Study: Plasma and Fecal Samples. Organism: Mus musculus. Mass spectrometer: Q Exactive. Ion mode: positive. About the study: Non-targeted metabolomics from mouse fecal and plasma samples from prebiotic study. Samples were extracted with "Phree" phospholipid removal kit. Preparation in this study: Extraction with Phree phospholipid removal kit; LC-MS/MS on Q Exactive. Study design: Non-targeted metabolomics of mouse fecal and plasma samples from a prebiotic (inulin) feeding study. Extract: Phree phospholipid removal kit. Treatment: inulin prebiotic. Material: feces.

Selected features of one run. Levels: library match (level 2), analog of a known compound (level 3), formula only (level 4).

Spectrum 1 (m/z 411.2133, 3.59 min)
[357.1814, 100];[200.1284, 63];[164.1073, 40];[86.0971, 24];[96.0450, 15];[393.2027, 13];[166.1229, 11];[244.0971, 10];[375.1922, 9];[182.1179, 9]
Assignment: Ion C20H31N2O7+, likely [M+H]+ of C20H30N2O7; structure open. Estimated probability 0.96.

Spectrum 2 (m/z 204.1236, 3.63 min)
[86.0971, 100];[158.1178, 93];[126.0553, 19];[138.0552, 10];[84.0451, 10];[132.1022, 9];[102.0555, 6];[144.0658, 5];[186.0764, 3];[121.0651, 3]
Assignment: The ion is C9H18NO4+. Estimated probability 1.00.

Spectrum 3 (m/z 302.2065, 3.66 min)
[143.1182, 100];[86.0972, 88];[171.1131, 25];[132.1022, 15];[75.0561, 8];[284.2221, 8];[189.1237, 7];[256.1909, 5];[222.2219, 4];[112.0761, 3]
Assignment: Ion C14H28N3O4+, likely [M+H]+ of C14H27N3O4; structure open. Estimated probability 0.98.
Candidates for C14H27N3O4 [M+H]+, with the chance of each: Gly-Ile-Ile, CCC(C)C(NC(=O)C(NC(=O)CN)C(C)CC)C(=O)O, p=0.17; Gly-Leu-Ile, CCC(C)C(NC(=O)C(CC(C)C)NC(=O)CN)C(=O)O, p=0.05; Gly-Ile-Leu, CCC(C)C(NC(=O)CN)C(=O)NC(CC(C)C)C(=O)O, p=0.04; something else, p=0.74

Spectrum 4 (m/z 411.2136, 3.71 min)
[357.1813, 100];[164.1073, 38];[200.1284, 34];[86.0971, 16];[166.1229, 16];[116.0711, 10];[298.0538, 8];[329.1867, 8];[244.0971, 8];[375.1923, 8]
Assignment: Ion C20H31N2O7+, likely [M+H]+ of C20H30N2O7; structure open. Estimated probability 0.95.

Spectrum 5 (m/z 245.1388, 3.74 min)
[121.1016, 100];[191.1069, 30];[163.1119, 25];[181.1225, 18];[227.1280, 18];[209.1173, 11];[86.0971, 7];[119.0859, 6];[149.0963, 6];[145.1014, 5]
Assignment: Ion C12H21O5+, likely [M+H]+ of C12H20O5; structure open. Estimated probability 0.99.

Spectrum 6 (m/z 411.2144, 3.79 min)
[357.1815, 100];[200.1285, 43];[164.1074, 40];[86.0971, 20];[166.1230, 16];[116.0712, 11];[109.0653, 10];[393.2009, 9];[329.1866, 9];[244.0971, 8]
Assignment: Ion C20H31N2O7+, likely [M+H]+ of C20H30N2O7; structure open. Likely class: Carboxylic acids and derivatives. Estimated probability 0.94.

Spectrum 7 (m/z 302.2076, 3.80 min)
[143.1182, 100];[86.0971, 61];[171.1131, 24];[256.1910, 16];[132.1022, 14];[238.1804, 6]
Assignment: Ion C14H28N3O4+, likely [M+H]+ of C14H27N3O4; structure open. Estimated probability 0.97.
Candidates for C14H27N3O4 [M+H]+, with the chance of each: Gly-Ile-Ile, CCC(C)C(NC(=O)C(NC(=O)CN)C(C)CC)C(=O)O, p=0.17; Gly-Leu-Ile, CCC(C)C(NC(=O)C(CC(C)C)NC(=O)CN)C(=O)O, p=0.05; Gly-Ile-Leu, CCC(C)C(NC(=O)CN)C(=O)NC(CC(C)C)C(=O)O, p=0.04; something else, p=0.74

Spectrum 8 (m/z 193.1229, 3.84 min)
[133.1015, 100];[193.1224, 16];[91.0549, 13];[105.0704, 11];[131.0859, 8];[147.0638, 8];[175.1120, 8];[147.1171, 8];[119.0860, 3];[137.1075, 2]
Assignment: The ion is C12H17O2+. Estimated probability 1.00.

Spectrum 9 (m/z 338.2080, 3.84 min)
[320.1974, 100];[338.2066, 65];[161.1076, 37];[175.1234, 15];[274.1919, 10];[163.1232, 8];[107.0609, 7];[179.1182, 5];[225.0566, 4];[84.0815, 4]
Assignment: Ion C17H28N3O4+, likely [M+H]+ of C17H27N3O4; structure open. Estimated probability 0.86.

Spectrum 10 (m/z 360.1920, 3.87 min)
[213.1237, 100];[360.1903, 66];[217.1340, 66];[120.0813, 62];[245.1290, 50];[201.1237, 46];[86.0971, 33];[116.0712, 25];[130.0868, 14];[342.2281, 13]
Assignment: Unassigned.

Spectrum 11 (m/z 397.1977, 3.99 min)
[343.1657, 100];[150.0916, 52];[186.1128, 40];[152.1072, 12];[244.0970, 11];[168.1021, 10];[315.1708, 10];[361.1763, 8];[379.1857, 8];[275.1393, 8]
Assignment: Ion C19H29N2O7+, likely [M+H]+ of C19H28N2O7; structure open. Estimated probability 0.92.

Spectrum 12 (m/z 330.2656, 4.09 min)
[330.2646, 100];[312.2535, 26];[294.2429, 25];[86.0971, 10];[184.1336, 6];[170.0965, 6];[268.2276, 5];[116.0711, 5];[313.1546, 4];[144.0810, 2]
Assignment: Ion C18H36NO4+, likely [M+H]+ of C18H35NO4; structure open. Estimated probability 0.80.

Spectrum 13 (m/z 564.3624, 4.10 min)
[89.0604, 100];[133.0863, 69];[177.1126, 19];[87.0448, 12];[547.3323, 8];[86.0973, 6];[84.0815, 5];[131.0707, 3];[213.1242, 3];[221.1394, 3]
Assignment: The ion is C24H54NO13+. Estimated probability 1.00.

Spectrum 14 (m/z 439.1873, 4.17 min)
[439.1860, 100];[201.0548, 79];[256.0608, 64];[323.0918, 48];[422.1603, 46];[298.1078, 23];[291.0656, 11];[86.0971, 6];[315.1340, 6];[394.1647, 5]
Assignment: Ion formula probably C24H27N2O6+. Estimated probability 0.88.

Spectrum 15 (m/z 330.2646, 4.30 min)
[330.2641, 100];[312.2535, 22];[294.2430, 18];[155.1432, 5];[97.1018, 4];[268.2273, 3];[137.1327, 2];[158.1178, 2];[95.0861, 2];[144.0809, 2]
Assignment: Ion C18H36NO4+, likely [M+H]+ of C18H35NO4; structure open. Estimated probability 0.85.

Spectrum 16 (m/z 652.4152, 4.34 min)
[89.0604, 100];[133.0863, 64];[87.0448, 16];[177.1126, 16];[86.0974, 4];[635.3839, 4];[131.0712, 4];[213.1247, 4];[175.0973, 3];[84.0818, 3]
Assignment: Formula C28H58O15, ion [M+NH4]+. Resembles HO-PEG14-OH (OCCOCCOCCOCCOCCOCCOCCOCCOCCOCCOCCOCCOCCOCCO) but not peak for peak; possibly an isomer.

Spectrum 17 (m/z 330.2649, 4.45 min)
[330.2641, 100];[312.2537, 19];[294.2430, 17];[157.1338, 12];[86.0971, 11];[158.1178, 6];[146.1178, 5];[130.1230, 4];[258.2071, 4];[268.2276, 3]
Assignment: The ion is C18H36NO4+. Estimated probability 0.98.

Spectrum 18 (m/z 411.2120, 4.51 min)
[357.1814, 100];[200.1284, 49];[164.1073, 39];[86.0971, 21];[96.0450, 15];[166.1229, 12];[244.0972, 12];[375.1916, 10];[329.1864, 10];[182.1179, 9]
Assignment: Ion C20H31N2O7+, likely [M+H]+ of C20H30N2O7; structure open. Estimated probability 0.96.

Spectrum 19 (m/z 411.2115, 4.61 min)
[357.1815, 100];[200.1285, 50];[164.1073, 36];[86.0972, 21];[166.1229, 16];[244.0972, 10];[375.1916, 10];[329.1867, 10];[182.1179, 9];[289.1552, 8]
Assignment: Ion C20H31N2O7+, likely [M+H]+ of C20H30N2O7; structure open. Estimated probability 0.96.

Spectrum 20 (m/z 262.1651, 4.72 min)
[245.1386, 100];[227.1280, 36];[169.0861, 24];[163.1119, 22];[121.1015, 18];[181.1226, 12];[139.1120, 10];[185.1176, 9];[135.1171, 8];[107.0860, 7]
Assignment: The ion is C12H24NO5+. Estimated probability 1.00.

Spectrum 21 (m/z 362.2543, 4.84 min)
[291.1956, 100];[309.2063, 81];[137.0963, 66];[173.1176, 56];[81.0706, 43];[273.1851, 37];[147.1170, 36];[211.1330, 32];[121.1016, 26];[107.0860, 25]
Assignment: The ion is C18H36NO6+. Estimated probability 1.00.

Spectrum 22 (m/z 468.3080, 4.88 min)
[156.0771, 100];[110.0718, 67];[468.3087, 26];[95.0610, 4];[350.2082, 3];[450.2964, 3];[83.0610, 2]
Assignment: Ion C24H42N3O6+, likely [M+H]+ of C24H41N3O6; structure open. Estimated probability 0.97.

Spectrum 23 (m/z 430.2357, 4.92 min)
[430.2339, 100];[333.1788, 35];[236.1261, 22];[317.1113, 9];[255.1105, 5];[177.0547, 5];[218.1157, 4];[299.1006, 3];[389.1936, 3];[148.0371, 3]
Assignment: Not annotated.

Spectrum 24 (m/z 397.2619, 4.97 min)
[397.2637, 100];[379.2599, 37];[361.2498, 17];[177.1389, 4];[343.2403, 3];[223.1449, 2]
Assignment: Unassigned.

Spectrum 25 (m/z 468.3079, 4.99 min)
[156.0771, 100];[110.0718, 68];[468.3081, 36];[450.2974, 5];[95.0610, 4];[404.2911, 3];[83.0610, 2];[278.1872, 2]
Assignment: Ion C24H42N3O6+, likely [M+H]+ of C24H41N3O6; structure open. Estimated probability 0.97.

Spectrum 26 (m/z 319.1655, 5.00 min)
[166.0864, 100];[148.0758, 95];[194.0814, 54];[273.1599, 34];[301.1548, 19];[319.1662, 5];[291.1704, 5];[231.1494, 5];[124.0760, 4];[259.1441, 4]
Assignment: Ion C17H23N2O4+, likely [M+H]+ of C17H22N2O4; structure open. Estimated probability 0.95.

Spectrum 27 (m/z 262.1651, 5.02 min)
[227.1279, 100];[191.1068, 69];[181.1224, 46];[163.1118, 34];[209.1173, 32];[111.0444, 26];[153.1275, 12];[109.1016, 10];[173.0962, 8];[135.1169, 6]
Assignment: Ion C12H24NO5+, likely [M+NH4]+ of C12H20O5; structure open. Estimated probability 0.99.
Candidates for C12H20O5 [M+NH4]+, with the chance of each: 4-Oxododecanedioic acid, O=C(O)CCCCCCCC(=O)CCC(=O)O, p=0.30; 6-Oxododecanedioic acid, O=C(O)CCCCCC(=O)CCCCC(=O)O, p=0.04; something else, p=0.66

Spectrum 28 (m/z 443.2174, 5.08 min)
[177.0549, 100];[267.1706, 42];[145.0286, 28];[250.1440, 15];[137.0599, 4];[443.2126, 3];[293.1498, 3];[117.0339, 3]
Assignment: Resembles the [M+H]+ spectrum of Diferuloyl putrescine (COc1cc(C=CC(=O)NCCCCNC(=O)C=Cc2ccc(O)c(OC)c2)ccc1O, m/z 441.2020); the precursor differs by +H2. Formula C24H30N2O6, [M+H]+. Reads as two more hydrogens (a reduced form). The scaffold is a hypothesis.

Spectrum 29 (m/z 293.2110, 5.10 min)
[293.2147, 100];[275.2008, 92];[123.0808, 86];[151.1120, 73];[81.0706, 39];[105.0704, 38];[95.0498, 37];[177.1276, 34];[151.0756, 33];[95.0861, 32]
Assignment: C18H28O3, [M+H]+: 8-[3-oxo-2-[(E)-pent-2-enyl]cyclopenten-1-yl]octanoic acid or an isomer (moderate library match). CCC=CCC1=C(CCCCCCCC(=O)O)CCC1=O

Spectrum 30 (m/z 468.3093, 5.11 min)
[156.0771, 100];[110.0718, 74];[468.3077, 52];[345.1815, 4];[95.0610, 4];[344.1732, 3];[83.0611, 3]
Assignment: Ion C24H42N3O6+, likely [M+H]+ of C24H41N3O6; structure open. Likely class: Carboxylic acids and derivatives. Estimated probability 0.97.

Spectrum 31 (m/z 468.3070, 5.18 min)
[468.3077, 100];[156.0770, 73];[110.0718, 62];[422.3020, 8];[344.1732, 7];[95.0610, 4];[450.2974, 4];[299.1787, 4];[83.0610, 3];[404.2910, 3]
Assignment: Ion C24H42N3O6+, likely [M+H]+ of C24H41N3O6; structure open. Likely class: Carboxylic acids and derivatives. Estimated probability 0.95.

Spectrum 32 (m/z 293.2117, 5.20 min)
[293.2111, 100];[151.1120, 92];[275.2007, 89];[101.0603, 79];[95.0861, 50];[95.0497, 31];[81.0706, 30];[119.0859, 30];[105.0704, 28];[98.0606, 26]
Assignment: Formula only (level 4): ion C18H29O3+; adduct uncertain.

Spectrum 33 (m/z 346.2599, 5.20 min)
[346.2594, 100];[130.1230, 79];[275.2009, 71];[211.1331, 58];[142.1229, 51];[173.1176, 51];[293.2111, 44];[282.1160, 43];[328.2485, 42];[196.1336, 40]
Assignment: Ion formula probably C18H36NO5+. Another ion of the same compound would help confirm this. Estimated probability 0.89.

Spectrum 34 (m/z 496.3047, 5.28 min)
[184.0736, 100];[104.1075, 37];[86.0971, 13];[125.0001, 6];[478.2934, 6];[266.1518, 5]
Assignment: [M+H]+ of PC 15:0, C23H46NO8P. Estimated probability 0.95.

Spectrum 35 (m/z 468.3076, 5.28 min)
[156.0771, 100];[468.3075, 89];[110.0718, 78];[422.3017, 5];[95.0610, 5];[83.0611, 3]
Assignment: Ion C24H42N3O6+, likely [M+H]+ of C24H41N3O6; structure open. Likely class: Carboxylic acids and derivatives. Estimated probability 0.97.

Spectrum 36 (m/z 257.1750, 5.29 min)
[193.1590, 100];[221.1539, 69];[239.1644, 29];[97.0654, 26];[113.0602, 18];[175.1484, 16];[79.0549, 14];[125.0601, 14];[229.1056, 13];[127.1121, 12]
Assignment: The ion is C14H25O4+. Estimated probability 1.00.

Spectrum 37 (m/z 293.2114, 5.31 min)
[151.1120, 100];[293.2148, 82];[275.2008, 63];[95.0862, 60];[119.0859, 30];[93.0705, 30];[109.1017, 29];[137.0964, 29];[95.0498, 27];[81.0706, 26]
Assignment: No annotation.

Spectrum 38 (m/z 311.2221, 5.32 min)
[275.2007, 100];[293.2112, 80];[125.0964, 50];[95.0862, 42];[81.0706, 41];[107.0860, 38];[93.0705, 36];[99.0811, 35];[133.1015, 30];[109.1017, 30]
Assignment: The ion is C18H31O4+. Estimated probability 1.00.
